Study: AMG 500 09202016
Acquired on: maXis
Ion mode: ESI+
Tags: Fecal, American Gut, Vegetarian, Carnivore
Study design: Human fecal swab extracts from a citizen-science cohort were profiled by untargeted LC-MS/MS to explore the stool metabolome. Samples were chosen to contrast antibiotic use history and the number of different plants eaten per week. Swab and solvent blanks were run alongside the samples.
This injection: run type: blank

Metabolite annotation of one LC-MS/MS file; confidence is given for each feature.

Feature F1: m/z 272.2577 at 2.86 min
99.048 (11), 112.084 (6), 133.096 (8), 137.091 (6), 143.008 (9), 143.051 (9), 151.081 (7), 151.143 (13), 163.148 (9), 164.148 (13), 169.100 (10), 176.936 (10), 181.089 (6), 197.095 (9), 207.187 (8), 217.184 (9), 233.096 (9), 237.229 (9), 238.257 (12), 254.246 (100, C16H32NO+), 255.250 (16), 256.249 (8)
Call: The ion is C16H34NO2+. Confidence 0.92.
Candidates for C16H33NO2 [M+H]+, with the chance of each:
- 3-dehydrohexadecasphinganine, CCCCCCCCCCCCCC(=O)C(N)CO (10%)
- something else (90%)

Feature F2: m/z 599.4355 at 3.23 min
99.079 (7, C6H11O+), 115.075 (9, C6H11O2+), 117.090 (100, C6H13O2+), 118.093 (6), 135.101 (5, C6H15O3+), 175.133 (43, C9H19O3+), 176.138 (4), 233.175 (17, C12H25O4+), 291.217 (6, C15H31O5+), 597.288 (6)
Call: [M+H]+ of C30H62O11: PPG (10), CC(O)COC(C)COC(C)COC(C)COC(C)COC(C)COC(C)COC(C)COC(C)COC(C)CO, or an isomer much like it. Confidence 0.95.
Candidates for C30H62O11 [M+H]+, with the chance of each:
- PPG (10), CC(O)COC(C)COC(C)COC(C)COC(C)COC(C)COC(C)COC(C)COC(C)COC(C)CO (33%)
- CC(O)COC(C)COC(C)COC(C)COC(C)COCC(C)OCC(C)OCC(C)OCC(C)OCC(C)O (9%)
- something else (58%)

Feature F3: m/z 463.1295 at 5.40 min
167.055 (12), 191.103 (9, C10H14F3+), 197.977 (9), 223.063 (81), 225.041 (100), 226.045 (29), 227.023 (38), 227.202 (8), 266.997 (20), 281.047 (14), 283.031 (42), 285.026 (8), 297.079 (21), 298.075 (13), 299.061 (97, C16H9F2N2O2+), 300.059 (36), 301.057 (20, C16H8F3N2O+), 311.293 (8), 355.071 (28), 359.034 (8, C19H10F3O2S+), 371.105 (11), 461.314 (10)
Call: The ion is C23H22F3N2O3S+. Confidence 0.92.

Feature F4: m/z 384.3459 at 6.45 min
81.068 (7), 83.083 (10), 97.064 (7, C6H9O+), 107.083 (6), 142.123 (5, C8H16NO+), 167.184 (6), 241.236 (5), 303.303 (5, C22H39+), 321.312 (26), 338.340 (100, C22H44NO+), 339.341 (21)
Call: The ion is C23H46NO3+. Confidence 0.96.

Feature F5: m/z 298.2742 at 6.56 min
75.039 (10), 81.071 (17, C6H9+), 83.049 (12, C5H7O+), 83.085 (8, C6H11+), 85.100 (12), 95.048 (8, C6H7O+), 99.114 (14), 107.072 (15, C7H9N+•), 111.116 (12, C8H15+), 161.044 (14), 181.158 (8, C12H21O+), 183.114 (12), 191.160 (11), 226.039 (11), 240.245 (11), 256.262 (9, C16H34NO+), 256.926 (10), 257.246 (100, C16H33O2+), 262.926 (9), 275.257 (50), 275.704 (8), 276.268 (8)
Call: The ion is C18H36NO2+. Confidence 0.99.

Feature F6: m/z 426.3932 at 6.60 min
93.070 (5, C7H9+), 138.127 (16, C9H16N+), 184.132 (51, C10H18NO2+), 240.267 (10), 242.284 (17, C16H36N+), 408.383 (100, C26H50NO2+), 409.392 (24), 426.391 (13, precursor)
Call: C26H52NO3+; most likely C26H51NO3 as [M+H]+. No structure assigned. Confidence 0.99.
Candidates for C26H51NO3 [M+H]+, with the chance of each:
- CCCCCCCCCCCCCCCCNC(=O)CCCCCCCCC(=O)O (in silico) (18%)
- something else (82%)

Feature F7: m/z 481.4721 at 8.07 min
198.183 (5), 225.231 (20, C14H29N2+), 226.216 (85, C14H28NO+), 227.220 (7), 243.244 (44, C14H31N2O+), 254.249 (5, C16H32NO+), 281.295 (20, C18H37N2+), 282.279 (100, C18H36NO+), 283.290 (6), 284.283 (6), 299.305 (35, C18H39N2O+), 300.306 (10), 310.302 (9), 463.462 (5, C30H59N2O+), 479.334 (6), 481.473 (62, precursor)
Call: C30H61N2O2+; most likely C30H60N2O2 as [M+H]+. No structure assigned. Confidence 0.93.
Candidates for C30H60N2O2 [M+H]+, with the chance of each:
- CCCCCCCCCCCCCCCC(=O)NCCNC(=O)CCCCCCCCCCC (in silico) (18%)
- something else (82%)

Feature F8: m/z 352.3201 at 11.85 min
81.069 (11, C6H9+), 83.085 (6, C6H11+), 95.084 (13), 97.100 (5), 109.100 (18, C8H13+), 123.116 (14, C9H15+), 137.130 (8), 141.127 (4, C9H17O+), 151.148 (5, C11H19+), 251.199 (5, C16H27O2+), 307.296 (4), 317.283 (11, C22H37O+), 335.293 (100, C22H39O2+), 336.296 (22), 352.321 (32, precursor)
Call: The ion is C22H42NO2+. Confidence 0.99.

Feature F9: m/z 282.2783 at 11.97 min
83.085 (11, C6H11+), 95.085 (6, C7H11+), 97.064 (5, C6H9O+), 97.099 (10), 100.078 (4), 109.099 (7), 111.116 (7, C8H15+), 114.090 (8), 121.100 (5), 123.115 (4), 128.107 (4, C7H14NO+), 135.115 (7), 139.111 (5, C9H15O+), 149.133 (4, C11H17+), 156.136 (5), 170.155 (5), 212.201 (5, C13H26NO+), 240.230 (4, C15H30NO+), 247.242 (21, C18H31+), 265.252 (19, C18H33O+), 266.255 (5), 282.278 (100, precursor)
Call: The ion is C18H36NO+. Confidence 1.00.
